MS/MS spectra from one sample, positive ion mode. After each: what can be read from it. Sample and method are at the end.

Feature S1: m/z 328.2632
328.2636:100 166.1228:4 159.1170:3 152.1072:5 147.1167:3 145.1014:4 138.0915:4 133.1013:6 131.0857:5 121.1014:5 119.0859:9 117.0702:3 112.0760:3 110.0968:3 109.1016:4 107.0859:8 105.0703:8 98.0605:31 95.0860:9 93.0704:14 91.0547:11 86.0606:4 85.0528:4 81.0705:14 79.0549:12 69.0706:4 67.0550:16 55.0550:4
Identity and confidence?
Ion formula probably C22H34NO+. Retention 820 s.
Peaks:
- 328.2636 = precursor
- 166.1228 = C10H16NO+ (C12H18 lost)
- 159.1170 = C12H15+ (C10H19NO lost)
- 152.1072 = C9H14NO+ (C13H20 lost)
- 147.1167 = C11H15+ (C11H19NO lost)
- 145.1014 = C11H13+ (C11H21NO lost)
- 138.0915 = C8H12NO+ (C14H22 lost)
- 133.1013 = C10H13+ (C12H21NO lost)
- 131.0857 = C10H11+ (C12H23NO lost)
- 121.1014 = C9H13+
- 119.0859 = C9H11+
- 117.0702 = C9H9+
- 112.0760 = C6H10NO+
- 110.0968 = C7H12N+
- 109.1016 = C8H13+
- 107.0859 = C8H11+
- 105.0703 = C8H9+
- 98.0605 = C5H8NO+
- 95.0860 = C7H11+
- 93.0704 = C7H9+
- 91.0547 = C7H7+
- 86.0606 = C4H8NO+
- 81.0705 = C6H9+
- 79.0549 = C6H7+
- 69.0706 = C5H9+
- 67.0550 = C5H7+
- 55.0550 = C4H7+

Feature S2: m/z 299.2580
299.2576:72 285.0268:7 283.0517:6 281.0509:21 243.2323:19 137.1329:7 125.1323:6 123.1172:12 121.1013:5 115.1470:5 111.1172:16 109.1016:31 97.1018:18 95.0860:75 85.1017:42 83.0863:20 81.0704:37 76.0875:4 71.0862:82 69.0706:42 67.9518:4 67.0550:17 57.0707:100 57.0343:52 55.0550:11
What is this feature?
Composition C18H35O3+; not identified further. Class: Glycerolipids. Retention 844 s.
Peaks:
- 299.2576 = precursor
- 243.2323 = C15H31O2+ (C3H4O lost)
- 137.1329 = C10H17+ (C8H18O3 lost)
- 125.1323 = C9H17+ (C9H18O3 lost)
- 123.1172 = C9H15+ (C9H20O3 lost)
- 121.1013 = C9H13+ (C9H22O3 lost)
- 111.1172 = C8H15+ (C10H20O3 lost)
- 109.1016 = C8H13+ (C10H22O3 lost)
- 97.1018 = C7H13+
- 95.0860 = C7H11+
- 85.1017 = C6H13+
- 83.0863 = C6H11+
- 81.0704 = C6H9+
- 71.0862 = C5H11+
- 69.0706 = C5H9+
- 67.0550 = C5H7+
- 57.0707 = C4H9+
- 57.0343 = C3H5O+
- 55.0550 = C4H7+

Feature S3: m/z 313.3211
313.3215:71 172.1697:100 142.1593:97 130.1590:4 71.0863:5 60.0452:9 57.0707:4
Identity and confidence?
Ion C19H41N2O+, likely [M+H]+ of C19H40N2O; structure open. Class: Carboxylic acids and derivatives. Retention 837 s.
Peaks:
- 313.3215 = precursor
- 172.1697 = C10H22NO+ (C9H19N lost)
- 142.1593 = C9H20N+ (C10H21NO lost)
- 130.1590 = C8H20N+ (C11H21NO lost)
- 71.0863 = C5H11+
- 60.0452 = C2H6NO+
Ranked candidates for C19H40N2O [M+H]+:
- CCCCCCCCNCCC(=O)NCCCCCCCC (in silico) 10%
- other 90%

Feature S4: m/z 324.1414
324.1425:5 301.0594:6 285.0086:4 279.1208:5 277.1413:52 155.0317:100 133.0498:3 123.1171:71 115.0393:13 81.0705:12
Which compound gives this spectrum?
Ion C14H23NNaO6+, likely [M+Na]+ of C14H23NO6; structure open. Class: Fatty Acyls. Retention 829 s.
Peaks:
- 324.1425 = precursor
- 279.1208 = C13H20NaO5+ (CH3NO lost)
- 155.0317 = C5H8NaO4+ (C9H15NO2 lost)
- 123.1171 = C9H15+
- 115.0393 = C5H7O3+
- 81.0705 = C6H9+

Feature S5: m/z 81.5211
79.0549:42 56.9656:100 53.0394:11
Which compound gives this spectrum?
Unknown. Retention 847 s.

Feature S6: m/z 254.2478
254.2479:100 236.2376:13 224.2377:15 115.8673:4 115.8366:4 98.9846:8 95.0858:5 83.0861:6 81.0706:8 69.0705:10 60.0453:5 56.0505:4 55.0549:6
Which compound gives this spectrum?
Composition C16H32NO+; not identified further. Retention 809 s.
Peaks:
- 254.2479 = precursor
- 236.2376 = C16H30N+ (H2O lost)
- 224.2377 = C15H30N+ (CH2O lost)
- 95.0858 = C7H11+ (C9H21NO lost)
- 83.0861 = C6H11+ (C10H21NO lost)
- 81.0706 = C6H9+ (C10H23NO lost)
- 69.0705 = C5H9+ (C11H23NO lost)
- 60.0453 = C2H6NO+ (C14H26 lost)
- 56.0505 = C3H6N+ (C13H26O lost)
- 55.0549 = C4H7+ (C12H25NO lost)

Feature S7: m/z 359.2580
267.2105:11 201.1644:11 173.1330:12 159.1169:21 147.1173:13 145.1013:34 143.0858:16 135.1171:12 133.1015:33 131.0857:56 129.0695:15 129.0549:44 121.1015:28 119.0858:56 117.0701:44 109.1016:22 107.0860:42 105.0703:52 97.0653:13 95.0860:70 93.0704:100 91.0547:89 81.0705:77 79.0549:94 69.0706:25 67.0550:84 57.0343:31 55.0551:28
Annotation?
Composition C23H35O3+; not identified further. Retention 854 s.
Peaks:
- 201.1644 = C15H21+ (C8H14O3 lost)
- 173.1330 = C13H17+ (C10H18O3 lost)
- 159.1169 = C12H15+
- 147.1173 = C11H15+
- 145.1013 = C11H13+
- 143.0858 = C11H11+
- 135.1171 = C10H15+
- 133.1015 = C10H13+
- 131.0857 = C10H11+
- 129.0695 = C10H9+
- 129.0549 = C6H9O3+
- 121.1015 = C9H13+
- 119.0858 = C9H11+
- 117.0701 = C9H9+
- 109.1016 = C8H13+
- 107.0860 = C8H11+
- 105.0703 = C8H9+
- 97.0653 = C6H9O+
- 95.0860 = C7H11+
- 93.0704 = C7H9+
- 91.0547 = C7H7+
- 81.0705 = C6H9+
- 79.0549 = C6H7+
- 69.0706 = C5H9+
- 67.0550 = C5H7+
- 57.0343 = C3H5O+
- 55.0551 = C4H7+

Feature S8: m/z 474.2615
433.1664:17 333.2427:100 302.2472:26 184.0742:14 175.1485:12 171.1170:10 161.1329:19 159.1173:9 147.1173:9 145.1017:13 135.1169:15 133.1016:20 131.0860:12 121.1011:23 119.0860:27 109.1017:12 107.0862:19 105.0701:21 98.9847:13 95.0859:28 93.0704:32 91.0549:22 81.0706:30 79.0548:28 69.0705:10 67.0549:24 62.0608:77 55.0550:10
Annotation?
Composition C23H41NO7P+; not identified further. Class: Glycerophospholipids. Retention 851 s.
Peaks:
- 333.2427 = C21H33O3+ (C2H8NO4P lost)
- 184.0742 = C5H15NO4P+
- 175.1485 = C13H19+
- 171.1170 = C13H15+
- 161.1329 = C12H17+
- 159.1173 = C12H15+
- 147.1173 = C11H15+
- 145.1017 = C11H13+
- 135.1169 = C10H15+
- 133.1016 = C10H13+
- 131.0860 = C10H11+
- 121.1011 = C9H13+
- 119.0860 = C9H11+
- 109.1017 = C8H13+
- 107.0862 = C8H11+
- 105.0701 = C8H9+
- 98.9847 = H4O4P+
- 95.0859 = C7H11+
- 93.0704 = C7H9+
- 91.0549 = C7H7+
- 81.0706 = C6H9+
- 79.0548 = C6H7+
- 69.0705 = C5H9+
- 67.0549 = C5H7+
- 62.0608 = C2H8NO+
- 55.0550 = C4H7+

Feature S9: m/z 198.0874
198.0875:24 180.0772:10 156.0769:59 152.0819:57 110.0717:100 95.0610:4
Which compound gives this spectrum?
Neutral formula C8H11N3O3 ([M+H]+); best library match N-Acetylhistidine, SMILES CC(=O)NC(Cc1cnc[nH]1)C(=O)O. (Organic acids and derivatives > Carboxylic acids and derivatives). Retention 824 s.
Peaks:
- 198.0875 = precursor
- 180.0772 = C8H10N3O2+ (H2O lost)
- 156.0769 = C6H10N3O2+ (C2H2O lost)
- 152.0819 = C7H10N3O+ (CH2O2 lost)
- 110.0717 = C5H8N3+ histidine immonium
- 95.0610 = C5H7N2+ (C3H5NO3 lost)

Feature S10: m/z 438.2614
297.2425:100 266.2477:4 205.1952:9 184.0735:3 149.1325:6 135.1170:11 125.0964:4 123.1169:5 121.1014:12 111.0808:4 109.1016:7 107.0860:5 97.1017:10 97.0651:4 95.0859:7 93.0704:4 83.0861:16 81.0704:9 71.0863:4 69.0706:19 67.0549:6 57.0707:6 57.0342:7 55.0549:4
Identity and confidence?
Lipid: LPE 15:1 (C20H40NO7P, [M+H]+). Double-bond position and branching are not determined. Retention 851 s.
Peaks:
- 205.1952 = C15H25+
- 149.1325 = C11H17+
- 135.1170 = C10H15+
- 125.0964 = C8H13O+
- 123.1169 = C9H15+
- 121.1014 = C9H13+
- 111.0808 = C7H11O+
- 109.1016 = C8H13+
- 107.0860 = C8H11+
- 97.1017 = C7H13+
- 95.0859 = C7H11+
- 93.0704 = C7H9+
- 83.0861 = C6H11+
- 81.0704 = C6H9+
- 69.0706 = C5H9+
- 67.0549 = C5H7+
- 57.0707 = C4H9+
- 57.0342 = C3H5O+
- 55.0549 = C4H7+

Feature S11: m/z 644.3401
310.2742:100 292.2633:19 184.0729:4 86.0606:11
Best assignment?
Unassigned. Retention 816 s.

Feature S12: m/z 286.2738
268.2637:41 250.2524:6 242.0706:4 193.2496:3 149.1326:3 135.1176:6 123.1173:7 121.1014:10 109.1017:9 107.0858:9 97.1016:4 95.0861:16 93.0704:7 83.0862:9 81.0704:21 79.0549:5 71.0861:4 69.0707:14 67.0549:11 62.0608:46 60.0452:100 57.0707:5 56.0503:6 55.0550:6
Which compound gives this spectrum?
N-acylethanolamine; NAE 15:0; C17H35NO2; [M+H]+. The spectrum gives chain length, not branching or attachment site. Retention 832 s.
Peaks:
- 268.2637 = C17H34NO+ (H2O lost)
- 135.1176 = C10H15+ (C7H21NO2 lost)
- 123.1173 = C9H15+ (C8H21NO2 lost)
- 121.1014 = C9H13+ (C8H23NO2 lost)
- 109.1017 = C8H13+ (C9H23NO2 lost)
- 107.0858 = C8H11+ (C9H25NO2 lost)
- 97.1016 = C7H13+ (C10H23NO2 lost)
- 95.0861 = C7H11+ (C10H25NO2 lost)
- 93.0704 = C7H9+ (C10H27NO2 lost)
- 83.0862 = C6H11+
- 81.0704 = C6H9+
- 79.0549 = C6H7+
- 71.0861 = C5H11+
- 69.0707 = C5H9+
- 67.0549 = C5H7+
- 62.0608 = C2H8NO+
- 60.0452 = C2H6NO+
- 57.0707 = C4H9+
- 56.0503 = C3H6N+
- 55.0550 = C4H7+

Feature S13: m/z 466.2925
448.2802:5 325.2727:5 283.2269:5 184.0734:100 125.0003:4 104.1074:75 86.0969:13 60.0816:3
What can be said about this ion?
Composition C22H45NO7P+; not identified further. Class: Glycerophospholipids. Retention 823 s.
Peaks:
- 184.0734 = C5H15NO4P+
- 104.1074 = C5H14NO+
- 86.0969 = C5H12N+

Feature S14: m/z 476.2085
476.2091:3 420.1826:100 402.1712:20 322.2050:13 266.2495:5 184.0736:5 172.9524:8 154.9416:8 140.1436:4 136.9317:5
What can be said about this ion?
Unknown. Retention 818 s.

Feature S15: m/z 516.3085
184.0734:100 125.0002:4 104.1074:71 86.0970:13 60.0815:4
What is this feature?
LPC 18:4, C26H46NO7P, [M+H]+; lysophosphatidylcholine by its class-specific fragments. Retention 855 s.
Peaks:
- 184.0734 = C5H15NO4P+
- 104.1074 = C5H14NO+
- 86.0970 = C5H12N+

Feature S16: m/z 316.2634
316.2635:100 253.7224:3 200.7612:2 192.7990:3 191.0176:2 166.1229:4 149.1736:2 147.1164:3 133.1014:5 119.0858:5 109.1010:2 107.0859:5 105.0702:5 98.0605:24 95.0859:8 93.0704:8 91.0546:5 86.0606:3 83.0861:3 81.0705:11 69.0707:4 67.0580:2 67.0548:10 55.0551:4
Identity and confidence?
Composition C21H34NO+; not identified further. Retention 826 s.
Peaks:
- 316.2635 = precursor
- 166.1229 = C10H16NO+ (C11H18 lost)
- 133.1014 = C10H13+ (C11H21NO lost)
- 119.0858 = C9H11+ (C12H23NO lost)
- 109.1010 = C8H13+
- 107.0859 = C8H11+
- 105.0702 = C8H9+
- 98.0605 = C5H8NO+
- 95.0859 = C7H11+
- 93.0704 = C7H9+
- 91.0546 = C7H7+
- 86.0606 = C4H8NO+
- 83.0861 = C6H11+
- 81.0705 = C6H9+
- 69.0707 = C5H9+
- 67.0548 = C5H7+
- 55.0551 = C4H7+

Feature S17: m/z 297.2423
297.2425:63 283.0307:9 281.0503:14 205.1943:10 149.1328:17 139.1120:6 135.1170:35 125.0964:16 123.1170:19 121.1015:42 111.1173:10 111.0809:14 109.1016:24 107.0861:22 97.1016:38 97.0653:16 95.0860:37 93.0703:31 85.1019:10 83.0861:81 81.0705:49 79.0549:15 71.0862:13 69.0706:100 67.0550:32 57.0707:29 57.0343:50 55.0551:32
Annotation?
Composition C18H33O3+; not identified further. Class: Glycerolipids. Retention 851 s.
Peaks:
- 297.2425 = precursor
- 149.1328 = C11H17+ (C7H16O3 lost)
- 139.1120 = C9H15O+ (C9H18O2 lost)
- 135.1170 = C10H15+ (C8H18O3 lost)
- 125.0964 = C8H13O+ (C10H20O2 lost)
- 123.1170 = C9H15+ (C9H18O3 lost)
- 121.1015 = C9H13+ (C9H20O3 lost)
- 111.1173 = C8H15+ (C10H18O3 lost)
- 111.0809 = C7H11O+ (C11H22O2 lost)
- 109.1016 = C8H13+ (C10H20O3 lost)
- 107.0861 = C8H11+ (C10H22O3 lost)
- 97.1016 = C7H13+
- 97.0653 = C6H9O+
- 95.0860 = C7H11+
- 93.0703 = C7H9+
- 85.1019 = C6H13+
- 83.0861 = C6H11+
- 81.0705 = C6H9+
- 79.0549 = C6H7+
- 71.0862 = C5H11+
- 69.0706 = C5H9+
- 67.0550 = C5H7+
- 57.0707 = C4H9+
- 57.0343 = C3H5O+
- 55.0551 = C4H7+

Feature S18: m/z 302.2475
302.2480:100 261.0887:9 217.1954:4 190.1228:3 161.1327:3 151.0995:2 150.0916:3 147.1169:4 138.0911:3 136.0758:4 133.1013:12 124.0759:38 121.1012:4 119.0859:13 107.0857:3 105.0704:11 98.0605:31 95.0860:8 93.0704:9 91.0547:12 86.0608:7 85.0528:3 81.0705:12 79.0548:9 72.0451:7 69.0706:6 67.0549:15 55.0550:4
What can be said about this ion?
Composition C20H32NO+; not identified further. Retention 807 s.
Peaks:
- 302.2480 = precursor
- 217.1954 = C16H25+ (C4H7NO lost)
- 190.1228 = C12H16NO+ (C8H16 lost)
- 161.1327 = C12H17+ (C8H15NO lost)
- 150.0916 = C9H12NO+ (C11H20 lost)
- 147.1169 = C11H15+ (C9H17NO lost)
- 138.0911 = C8H12NO+ (C12H20 lost)
- 136.0758 = C8H10NO+ (C12H22 lost)
- 133.1013 = C10H13+ (C10H19NO lost)
- 124.0759 = C7H10NO+ (C13H22 lost)
- 121.1012 = C9H13+ (C11H19NO lost)
- 119.0859 = C9H11+ (C11H21NO lost)
- 107.0857 = C8H11+ (C12H21NO lost)
- 105.0704 = C8H9+ (C12H23NO lost)
- 98.0605 = C5H8NO+
- 95.0860 = C7H11+
- 93.0704 = C7H9+
- 91.0547 = C7H7+
- 86.0608 = C4H8NO+
- 81.0705 = C6H9+
- 79.0548 = C6H7+
- 72.0451 = C3H6NO+
- 69.0706 = C5H9+
- 67.0549 = C5H7+
- 55.0550 = C4H7+

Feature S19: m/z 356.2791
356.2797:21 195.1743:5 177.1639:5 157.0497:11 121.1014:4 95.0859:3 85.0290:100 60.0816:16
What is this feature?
Level 3: CAR 13:1 | C20H37NO4 | [M+H]+. Double-bond position and branching are not determined. Retention 816 s.
Peaks:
- 356.2797 = precursor
- 195.1743 = C13H23O+ (C7H15NO3 lost)
- 177.1639 = C13H21+ (C7H17NO4 lost)
- 157.0497 = C7H9O4+ (C13H29N lost)
- 121.1014 = C9H13+
- 85.0290 = C4H5O2+
- 60.0816 = C3H10N+

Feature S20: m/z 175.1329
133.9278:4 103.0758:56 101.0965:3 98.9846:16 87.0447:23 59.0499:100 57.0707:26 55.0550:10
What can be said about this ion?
Composition C9H19O3+; not identified further. Retention 850 s.
Peaks:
- 103.0758 = C5H11O2+ (C4H8O lost)
- 87.0447 = C4H7O2+ (C5H12O lost)
- 59.0499 = C3H7O+ (C6H12O2 lost)
- 57.0707 = C4H9+ (C5H10O3 lost)
- 55.0550 = C4H7+ (C5H12O3 lost)

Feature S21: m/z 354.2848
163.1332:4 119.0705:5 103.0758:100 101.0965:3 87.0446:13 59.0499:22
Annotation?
Ion C17H40NO6+, likely [M+NH4]+ of C17H36O6; structure open. Class: Organooxygen compounds. Retention 848 s.
Peaks:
- 119.0705 = C5H11O3+
- 103.0758 = C5H11O2+
- 87.0446 = C4H7O2+
- 59.0499 = C3H7O+
Ranked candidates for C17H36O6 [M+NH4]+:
- CCCCOCCOCCOCOCCOCCOCCCC 42%
- other 58%

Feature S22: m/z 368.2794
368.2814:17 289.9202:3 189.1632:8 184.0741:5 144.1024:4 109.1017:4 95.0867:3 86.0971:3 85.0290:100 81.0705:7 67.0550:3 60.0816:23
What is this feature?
Composition C21H38NO4+; not identified further. Class: Fatty Acyls. Retention 819 s.
Peaks:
- 368.2814 = precursor
- 144.1024 = C7H14NO2+
- 85.0290 = C4H5O2+
- 81.0705 = C6H9+
- 60.0816 = C3H10N+

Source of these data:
Species: Caenorhabditis elegans
MS platform: Q Exactive HF
Sample: method: MS2 acquisition: top5; genotype: glo-1 null mutant; material: worm body (endo-metabolome)
Project: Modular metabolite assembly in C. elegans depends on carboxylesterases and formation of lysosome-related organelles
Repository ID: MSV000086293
